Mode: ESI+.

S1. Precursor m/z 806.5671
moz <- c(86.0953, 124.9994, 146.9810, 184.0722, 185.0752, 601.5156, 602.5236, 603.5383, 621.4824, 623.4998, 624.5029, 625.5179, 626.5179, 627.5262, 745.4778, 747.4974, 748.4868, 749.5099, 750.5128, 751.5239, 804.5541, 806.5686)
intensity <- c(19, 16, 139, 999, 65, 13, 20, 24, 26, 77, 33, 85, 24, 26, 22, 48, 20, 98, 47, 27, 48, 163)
ann <- c(NA, NA, NA, NA, NA, NA, NA, NA, NA, "C41H67O4+", NA, NA, NA, NA, NA, NA, NA, NA, NA, NA, NA, "precursor")
-> Ion C46H81NO8P+, likely [M+H]+ of C46H80NO8P; structure open. Class: Glycerophospholipids. (p = 0.94). RT = 579 s

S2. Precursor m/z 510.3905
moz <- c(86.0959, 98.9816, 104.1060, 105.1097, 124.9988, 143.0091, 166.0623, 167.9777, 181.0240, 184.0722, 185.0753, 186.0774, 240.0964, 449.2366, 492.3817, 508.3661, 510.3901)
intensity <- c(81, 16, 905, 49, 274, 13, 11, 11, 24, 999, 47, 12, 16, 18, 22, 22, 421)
ann <- c("C5H12N+", NA, "C5H14NO+", NA, "C2H6O4P+", NA, NA, NA, NA, NA, NA, NA, NA, NA, NA, NA, "precursor")
-> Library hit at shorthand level: LPC O-18:0 | C26H56NO6P | [M+H]+. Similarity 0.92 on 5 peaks. RT = 455 s

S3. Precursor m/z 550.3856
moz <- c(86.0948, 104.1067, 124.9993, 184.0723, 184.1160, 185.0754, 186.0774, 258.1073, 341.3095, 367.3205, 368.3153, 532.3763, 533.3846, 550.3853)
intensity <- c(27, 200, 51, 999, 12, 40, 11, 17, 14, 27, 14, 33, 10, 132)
ann <- c(NA, "C5H14NO+", "C2H6O4P+", NA, NA, NA, NA, NA, NA, NA, NA, NA, NA, "precursor")
-> Level 3: LPC 20:1 | C28H56NO7P | [M+H]+. RT = 451 s

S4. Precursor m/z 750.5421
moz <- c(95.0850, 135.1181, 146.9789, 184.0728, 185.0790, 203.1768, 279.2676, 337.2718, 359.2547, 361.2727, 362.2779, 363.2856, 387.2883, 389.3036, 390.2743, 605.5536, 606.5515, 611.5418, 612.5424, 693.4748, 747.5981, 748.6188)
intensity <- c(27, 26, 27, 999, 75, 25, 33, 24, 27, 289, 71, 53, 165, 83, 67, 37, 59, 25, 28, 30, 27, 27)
ann <- c(NA, NA, NA, NA, NA, NA, NA, NA, NA, "C23H37O3+", NA, "C23H39O3+", "C25H39O3+", "C25H41O3+", "C20H41NO4P+", NA, NA, NA, NA, NA, NA, NA)
-> Composition C43H77NO7P+; not identified further. Class: Glycerophospholipids. (p = 0.96). RT = 583 s

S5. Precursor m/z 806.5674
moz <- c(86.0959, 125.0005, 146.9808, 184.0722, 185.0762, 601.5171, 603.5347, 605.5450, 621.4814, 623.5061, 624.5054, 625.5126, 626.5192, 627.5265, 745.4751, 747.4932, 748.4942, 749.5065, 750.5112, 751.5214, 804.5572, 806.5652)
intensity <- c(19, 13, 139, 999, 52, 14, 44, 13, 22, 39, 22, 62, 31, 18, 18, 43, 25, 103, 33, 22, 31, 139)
ann <- c(NA, NA, NA, NA, NA, NA, NA, NA, NA, NA, NA, NA, NA, NA, NA, "C43H72O8P+ loss of C3H9N", NA, "C43H74O8P+ loss of C3H7N", NA, NA, NA, "precursor")
-> Ion C46H81NO8P+, likely [M+H]+ of C46H80NO8P; structure open. Class: Glycerophospholipids. (p = 0.94). RT = 580 s

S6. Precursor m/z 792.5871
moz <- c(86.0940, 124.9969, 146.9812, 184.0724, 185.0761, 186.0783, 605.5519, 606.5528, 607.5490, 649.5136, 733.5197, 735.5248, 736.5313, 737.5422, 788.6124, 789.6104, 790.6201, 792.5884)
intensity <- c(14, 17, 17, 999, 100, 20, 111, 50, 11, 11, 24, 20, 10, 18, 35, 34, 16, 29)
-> [M+H]+ of PC O-38:6, C46H82NO7P (rule-based lipid annotation). Only the total of carbons and double bonds is known. RT = 583 s

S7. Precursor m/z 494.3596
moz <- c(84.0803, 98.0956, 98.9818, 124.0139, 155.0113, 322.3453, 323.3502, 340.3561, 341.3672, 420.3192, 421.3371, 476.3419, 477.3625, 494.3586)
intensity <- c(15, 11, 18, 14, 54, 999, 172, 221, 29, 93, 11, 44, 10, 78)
ann <- c(NA, NA, NA, NA, NA, "C22H44N+", NA, "C22H46NO+", NA, NA, NA, NA, NA, "precursor")
-> C25H52NO6P, seen as [M+H]+: LPE O-20:1. The chain is known only by its carbons and double bonds. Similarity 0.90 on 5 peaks. RT = 499 s

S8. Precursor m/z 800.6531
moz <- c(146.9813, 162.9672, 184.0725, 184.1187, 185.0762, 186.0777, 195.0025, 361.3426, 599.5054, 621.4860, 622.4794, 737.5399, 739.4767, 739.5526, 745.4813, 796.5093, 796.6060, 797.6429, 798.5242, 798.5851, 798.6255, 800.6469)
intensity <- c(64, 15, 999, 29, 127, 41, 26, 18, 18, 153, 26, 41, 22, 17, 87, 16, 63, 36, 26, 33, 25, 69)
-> Ion C46H91NO7P+, likely [M+H]+ of C46H90NO7P; structure open. Class: Glycerophospholipids. (p = 0.91). RT = 623 s

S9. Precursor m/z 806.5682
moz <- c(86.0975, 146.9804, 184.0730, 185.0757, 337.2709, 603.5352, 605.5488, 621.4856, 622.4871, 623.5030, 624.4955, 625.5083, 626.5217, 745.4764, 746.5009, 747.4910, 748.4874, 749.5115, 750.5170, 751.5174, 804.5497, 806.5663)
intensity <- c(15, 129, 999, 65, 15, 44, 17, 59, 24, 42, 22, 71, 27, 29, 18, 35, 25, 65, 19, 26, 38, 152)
ann <- c(NA, NA, NA, NA, NA, NA, NA, "C41H65O4+", NA, NA, NA, NA, NA, NA, NA, NA, NA, NA, NA, NA, NA, "precursor")
-> Ion C46H81NO8P+, likely [M+H]+ of C46H80NO8P; structure open. Class: Glycerophospholipids. (p = 0.93). RT = 572 s

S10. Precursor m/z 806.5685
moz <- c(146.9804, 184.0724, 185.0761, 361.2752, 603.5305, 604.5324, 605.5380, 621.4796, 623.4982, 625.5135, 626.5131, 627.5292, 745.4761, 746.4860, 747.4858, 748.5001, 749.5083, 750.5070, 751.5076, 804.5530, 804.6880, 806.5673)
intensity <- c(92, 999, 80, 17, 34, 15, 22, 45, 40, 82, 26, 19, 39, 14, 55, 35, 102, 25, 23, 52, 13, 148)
ann <- c(NA, NA, NA, NA, NA, NA, NA, "C34H70O7P+", NA, NA, NA, NA, NA, NA, NA, NA, "C43H74O8P+ loss of C3H7N", NA, NA, NA, NA, "precursor")
-> Ion C46H81NO8P+, likely [M+H]+ of C46H80NO8P; structure open. Class: Glycerophospholipids. (p = 0.93). RT = 573 s

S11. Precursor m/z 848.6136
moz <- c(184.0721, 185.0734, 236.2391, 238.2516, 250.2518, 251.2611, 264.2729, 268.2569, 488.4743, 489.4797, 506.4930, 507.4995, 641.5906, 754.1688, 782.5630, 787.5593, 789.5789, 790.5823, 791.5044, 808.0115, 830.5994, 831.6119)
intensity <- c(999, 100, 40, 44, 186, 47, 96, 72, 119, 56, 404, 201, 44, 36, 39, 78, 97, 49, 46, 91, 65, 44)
ann <- c(NA, NA, NA, "C16H32N+", "C17H32N+", NA, NA, NA, NA, NA, NA, NA, NA, NA, NA, "C47H80O7P+ loss of C2H7NO", NA, NA, NA, NA, "C49H85NO7P+ loss of H2O", NA)
-> The ion is best explained as C49H87NO8P+. RT = 604 s

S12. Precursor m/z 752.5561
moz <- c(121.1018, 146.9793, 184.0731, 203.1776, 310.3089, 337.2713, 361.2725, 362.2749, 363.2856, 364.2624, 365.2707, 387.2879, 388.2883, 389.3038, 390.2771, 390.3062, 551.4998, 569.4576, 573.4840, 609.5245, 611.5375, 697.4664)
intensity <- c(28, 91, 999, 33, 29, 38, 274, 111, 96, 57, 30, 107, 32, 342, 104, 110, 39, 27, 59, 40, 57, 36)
ann <- c(NA, NA, NA, NA, NA, NA, "C23H37O3+", NA, "C23H39O3+", "C25H34NO+", NA, "C25H39O3+", NA, "C25H41O3+", "C27H36NO+", NA, NA, NA, "C37H65O4+", NA, "C41H71O3+", NA)
-> Composition C43H79NO7P+; not identified further. Class: Glycerophospholipids. (p = 0.98). RT = 593 s

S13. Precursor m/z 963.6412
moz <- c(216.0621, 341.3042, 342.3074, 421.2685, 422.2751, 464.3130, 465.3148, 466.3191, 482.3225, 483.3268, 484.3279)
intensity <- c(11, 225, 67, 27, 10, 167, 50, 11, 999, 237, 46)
ann <- c(NA, "C21H41O3+", NA, NA, NA, "C30H42NO3+", NA, NA, NA, NA, NA)
-> Composition C46H97N2O14P2+; not identified further. (p = 0.95). RT = 441 s

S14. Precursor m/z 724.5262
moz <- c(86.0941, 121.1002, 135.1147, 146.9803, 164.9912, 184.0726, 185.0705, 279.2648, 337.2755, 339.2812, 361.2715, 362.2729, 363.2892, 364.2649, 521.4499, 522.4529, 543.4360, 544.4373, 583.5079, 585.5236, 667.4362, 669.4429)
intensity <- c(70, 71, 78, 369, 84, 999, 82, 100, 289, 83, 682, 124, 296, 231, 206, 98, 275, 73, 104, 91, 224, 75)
ann <- c(NA, "C9H13+", NA, NA, NA, NA, NA, NA, "C24H35N+•", NA, "C23H37O3+", NA, "C26H37N+•", NA, NA, NA, "C35H59O4+", NA, NA, NA, NA, NA)
-> Composition C41H75NO7P+; not identified further. (p = 0.92). RT = 512 s

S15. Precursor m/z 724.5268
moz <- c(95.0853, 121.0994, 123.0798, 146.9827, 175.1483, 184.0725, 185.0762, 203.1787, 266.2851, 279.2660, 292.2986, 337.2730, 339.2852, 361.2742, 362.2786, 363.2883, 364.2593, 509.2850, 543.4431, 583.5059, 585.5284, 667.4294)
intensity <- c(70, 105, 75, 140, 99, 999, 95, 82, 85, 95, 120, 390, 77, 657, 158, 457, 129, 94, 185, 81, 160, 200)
ann <- c("C7H11+", "C9H13+", "C8H11O+", "C4H4O4P+", NA, NA, NA, "C15H23+", NA, "C19H35O+", "C20H38N+", "C21H37O3+", NA, "C26H35N+•", NA, "C23H39O3+", "C18H39NO4P+", NA, NA, "C39H67O3+", NA, NA)
-> Composition C41H75NO7P+; not identified further. Class: Glycerophospholipids. (p = 0.97). RT = 506 s

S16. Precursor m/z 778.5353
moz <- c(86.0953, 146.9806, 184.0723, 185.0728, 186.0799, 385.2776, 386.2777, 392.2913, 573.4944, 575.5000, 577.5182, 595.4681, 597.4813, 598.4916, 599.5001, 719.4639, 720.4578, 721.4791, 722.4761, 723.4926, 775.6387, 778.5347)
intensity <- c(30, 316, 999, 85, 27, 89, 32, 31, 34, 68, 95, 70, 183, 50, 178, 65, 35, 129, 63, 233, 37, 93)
ann <- c(NA, NA, NA, NA, NA, NA, NA, NA, NA, "C37H67O4+", NA, NA, NA, "C35H69NO4P+", "C39H67O4+", NA, NA, NA, NA, "C41H72O8P+ loss of C3H5N", NA, "precursor")
-> Lipid PC 36:6 (C44H76NO8P, [M+H]+); chains and positions are not fixed. (p = 0.94). RT = 537 s

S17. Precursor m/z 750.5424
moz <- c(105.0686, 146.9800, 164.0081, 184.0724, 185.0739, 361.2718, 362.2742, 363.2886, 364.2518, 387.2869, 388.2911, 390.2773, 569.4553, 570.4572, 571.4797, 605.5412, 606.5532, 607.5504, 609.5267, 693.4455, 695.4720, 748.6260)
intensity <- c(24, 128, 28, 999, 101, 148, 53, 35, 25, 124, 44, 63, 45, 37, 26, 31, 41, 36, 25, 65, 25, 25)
ann <- c(NA, NA, NA, NA, NA, "C23H37O3+", NA, NA, NA, "C25H39O3+", NA, "C27H36NO+", NA, NA, NA, NA, NA, NA, NA, NA, NA, NA)
-> Composition C43H77NO7P+; not identified further. Class: Glycerophospholipids. (p = 0.96). RT = 551 s

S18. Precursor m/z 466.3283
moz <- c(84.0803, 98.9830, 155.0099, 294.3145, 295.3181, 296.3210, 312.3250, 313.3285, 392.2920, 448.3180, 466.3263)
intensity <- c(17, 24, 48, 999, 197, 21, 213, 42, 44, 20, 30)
ann <- c(NA, NA, "C3H8O5P+", "C20H40N+", NA, NA, "C20H42NO+", NA, NA, NA, "precursor")
-> Composition C23H49NO6P+; not identified further. Class: Glycerophospholipids. (p = 1.00). RT = 454 s

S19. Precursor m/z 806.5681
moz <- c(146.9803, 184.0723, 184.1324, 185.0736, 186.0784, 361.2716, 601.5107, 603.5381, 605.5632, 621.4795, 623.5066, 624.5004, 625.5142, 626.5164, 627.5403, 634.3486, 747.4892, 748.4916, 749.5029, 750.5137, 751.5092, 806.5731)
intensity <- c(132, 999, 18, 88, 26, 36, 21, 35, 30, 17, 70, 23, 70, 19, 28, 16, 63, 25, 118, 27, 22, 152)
ann <- c(NA, NA, NA, NA, NA, NA, NA, NA, NA, NA, NA, NA, NA, NA, NA, NA, "C43H72O8P+ loss of C3H9N", NA, NA, NA, NA, "precursor")
-> Ion C46H81NO8P+, likely [M+H]+ of C46H80NO8P; structure open. Class: Glycerophospholipids. (p = 0.92). RT = 521 s

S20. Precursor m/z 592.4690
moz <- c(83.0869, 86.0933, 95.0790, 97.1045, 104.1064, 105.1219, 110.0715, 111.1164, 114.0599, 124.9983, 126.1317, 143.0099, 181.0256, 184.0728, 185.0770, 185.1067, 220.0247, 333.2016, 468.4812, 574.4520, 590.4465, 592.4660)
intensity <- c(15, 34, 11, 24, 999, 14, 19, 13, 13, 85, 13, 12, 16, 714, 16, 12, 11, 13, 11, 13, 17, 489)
ann <- c(NA, NA, NA, NA, "C5H14NO+", NA, NA, NA, NA, "C2H6O4P+", NA, NA, NA, NA, NA, NA, NA, NA, NA, NA, NA, "precursor")
-> Lipid LPC O-24:1 (C32H66NO6P, [M+H]+); chains and positions are not fixed. (p = 0.92). RT = 573 s

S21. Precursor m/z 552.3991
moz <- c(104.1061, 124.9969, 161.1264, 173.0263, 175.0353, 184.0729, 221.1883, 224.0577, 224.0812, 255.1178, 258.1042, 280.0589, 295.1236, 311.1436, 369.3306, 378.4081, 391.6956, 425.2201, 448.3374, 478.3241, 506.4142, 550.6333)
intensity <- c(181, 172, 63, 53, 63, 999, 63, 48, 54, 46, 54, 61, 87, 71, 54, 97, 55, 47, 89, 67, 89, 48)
ann <- c("C5H14NO+", NA, NA, NA, "C3H12O6P+", NA, "C15H25O+", NA, NA, NA, NA, NA, NA, NA, NA, "C26H52N+", NA, NA, NA, "C24H49NO6P+ loss of C4H10O", NA, NA)
-> lysophosphatidylcholine; LPC 20:0; C28H58NO7P; [M+H]+. Branching and the place of the chain on the backbone are not determined. RT = 488 s

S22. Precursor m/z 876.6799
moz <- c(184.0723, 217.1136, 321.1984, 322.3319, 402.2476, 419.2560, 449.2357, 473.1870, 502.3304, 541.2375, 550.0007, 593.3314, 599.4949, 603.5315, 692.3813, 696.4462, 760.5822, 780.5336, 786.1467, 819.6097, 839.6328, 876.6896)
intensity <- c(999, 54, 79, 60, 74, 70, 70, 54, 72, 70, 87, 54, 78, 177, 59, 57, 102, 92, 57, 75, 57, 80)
ann <- c(NA, NA, NA, NA, NA, "C28H35O3+", NA, NA, NA, NA, NA, NA, NA, "C39H71O4+", NA, NA, NA, NA, NA, NA, NA, NA)
-> ether phosphatidylcholine; PC O-44:6; C52H94NO7P; [M+H]+. Only the total of carbons and double bonds is known. RT = 494 s

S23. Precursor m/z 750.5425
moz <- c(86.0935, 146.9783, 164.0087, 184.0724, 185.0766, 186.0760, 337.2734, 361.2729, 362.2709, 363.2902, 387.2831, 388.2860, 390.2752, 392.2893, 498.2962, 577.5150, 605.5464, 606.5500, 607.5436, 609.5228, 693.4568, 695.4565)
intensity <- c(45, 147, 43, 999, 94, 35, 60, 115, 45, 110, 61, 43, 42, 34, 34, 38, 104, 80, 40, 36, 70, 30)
ann <- c(NA, NA, NA, NA, NA, NA, NA, "C23H37O3+", NA, "C26H37N+•", NA, NA, NA, NA, NA, NA, "C39H73O4+", NA, NA, NA, NA, NA)
-> Composition C43H77NO7P+; not identified further. (p = 0.96). RT = 517 s

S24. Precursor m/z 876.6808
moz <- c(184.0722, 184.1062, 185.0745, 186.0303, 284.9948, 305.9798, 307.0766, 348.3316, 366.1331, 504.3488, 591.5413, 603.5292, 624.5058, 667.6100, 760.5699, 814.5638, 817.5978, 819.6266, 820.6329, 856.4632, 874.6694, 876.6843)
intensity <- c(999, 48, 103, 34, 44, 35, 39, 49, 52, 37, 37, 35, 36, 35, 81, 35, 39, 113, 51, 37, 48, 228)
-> Level 3: PC O-44:6 | C52H94NO7P | [M+H]+. Sum composition; the individual chains are not resolved. RT = 555 s

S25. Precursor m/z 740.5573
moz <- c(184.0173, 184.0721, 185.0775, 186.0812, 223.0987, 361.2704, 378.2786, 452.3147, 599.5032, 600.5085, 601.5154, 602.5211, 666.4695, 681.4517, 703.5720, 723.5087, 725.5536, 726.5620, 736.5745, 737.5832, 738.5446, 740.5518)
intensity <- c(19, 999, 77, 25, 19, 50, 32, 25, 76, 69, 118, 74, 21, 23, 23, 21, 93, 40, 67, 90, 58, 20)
ann <- c(NA, NA, NA, NA, NA, "C23H37O3+", NA, NA, NA, "C35H71NO4P+", "C39H69O4+", "C35H73NO4P+", NA, NA, NA, NA, NA, NA, NA, NA, NA, NA)
-> [M+H]+ of PC O-34:4, C42H78NO7P (rule-based lipid annotation). RT = 555 s

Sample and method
Organism or sample type: Homo sapiens
MS platform: maXis
Preparation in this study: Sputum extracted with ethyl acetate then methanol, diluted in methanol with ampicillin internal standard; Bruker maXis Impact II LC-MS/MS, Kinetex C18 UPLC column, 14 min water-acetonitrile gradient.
Study design: Longitudinal sputum samples from six adults with cystic fibrosis were collected over about a year through stable periods, exacerbations and antibiotic treatment. The study examines how the microbiome and metabolome change over time and across disease states.
Clinical group: cystic fibrosis
Extract: ethyl acetate and methanol
Method: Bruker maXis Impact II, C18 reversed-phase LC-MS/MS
Material: sputum
Data set: Longitudinal CF Sputum Samples
Tags: Cystic Fibrosis
